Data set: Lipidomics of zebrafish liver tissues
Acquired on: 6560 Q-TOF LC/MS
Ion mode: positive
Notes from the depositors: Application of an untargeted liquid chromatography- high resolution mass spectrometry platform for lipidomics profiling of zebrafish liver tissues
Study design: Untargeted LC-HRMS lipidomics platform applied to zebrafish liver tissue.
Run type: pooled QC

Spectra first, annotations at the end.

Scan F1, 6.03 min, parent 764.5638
764.5588[100] precursor
184.0740[48] C5H15NO4P+
623.4961[19]
711.5695[5]
373.0971[4]
355.0658[3]
401.2725[3]
447.1180[2]
432.0770[2]
666.5059[2]
624.5002[2]
592.5384[2]
622.4865[2]
433.0860[2]
371.0999[1]
374.1002[1]
431.0943[1]
Scan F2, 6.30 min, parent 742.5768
184.0729[100] C5H15NO4P+
742.5829[80]
601.5075[65]
79.0545[18] C6H7+
81.0696[18] C6H9+
95.0859[17] C7H11+
599.4946[12]
683.4556[8]
602.5029[4]
Scan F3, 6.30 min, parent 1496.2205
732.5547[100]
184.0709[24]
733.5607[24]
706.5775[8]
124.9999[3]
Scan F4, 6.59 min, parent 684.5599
667.5256[100] C43H71O5+ (loss of NH3)
337.2727[71] C21H37O3+
649.5140[71] C43H69O4+ (loss of H2O + NH3)
429.0908[33]
257.1897[23] C18H25O+
339.2904[23] C21H39O3+
293.7287[21]
585.4364[21] C36H59NO5+•
201.1629[20] C15H21+
285.2289[12]
Scan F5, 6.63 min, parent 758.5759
758.5725[100] precursor
184.0726[64] C5H15NO4P+
575.4948[3]
617.6211[2]
95.0834[2]
699.4806[2]
Scan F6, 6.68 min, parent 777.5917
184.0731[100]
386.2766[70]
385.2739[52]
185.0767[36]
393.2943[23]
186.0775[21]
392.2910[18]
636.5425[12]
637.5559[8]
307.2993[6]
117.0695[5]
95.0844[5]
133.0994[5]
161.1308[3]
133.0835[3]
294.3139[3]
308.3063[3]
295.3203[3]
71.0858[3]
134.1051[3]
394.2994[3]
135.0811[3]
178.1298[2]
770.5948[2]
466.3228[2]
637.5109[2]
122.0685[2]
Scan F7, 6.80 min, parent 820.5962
679.5665[100] C45H75O4+ (loss of C2H8NO4P)
820.6047[65]
184.0731[19]
680.5655[9]
67.0518[9]
154.0780[7]
97.1017[7] C7H13+
69.0698[6] C5H9+
762.5833[4]
638.5821[4]
640.5815[4]
565.3528[3]
158.1544[3]
161.0966[3]
777.5399[2]
Scan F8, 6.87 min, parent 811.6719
184.0728[100] C5H15NO4P+
752.5274[28]
628.5343[16]
146.9813[16]
811.6632[15] precursor
86.0960[4] C5H12N+
606.5537[4]
185.0757[3]
753.5261[3]
627.5292[3]
751.5217[2]
629.5409[2]

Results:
F1 (764.5638): Lipid: PC O-36:6 (C44H78NO7P, [M+H]+).
F2 (742.5768): Lipid: PC O-34:3 (C42H80NO7P, [M+H]+).
F3 (1496.2205): Unassigned.
F4 (684.5599): Ion formula C43H74NO5+; adduct and structure open.
F5 (758.5759): PC 34:2, C42H80NO8P, [M+H]+; phosphatidylcholine by its class-specific fragments. Sum composition; the individual chains are not resolved.
F6 (777.5917): No annotation.
F7 (820.5962): phosphatidylethanolamine; PE 42:6; C47H82NO8P; [M+H]+.
F8 (811.6719): Lipid SM 42:3;O2 (C47H91N2O6P, [M+H]+); chains and positions are not fixed.
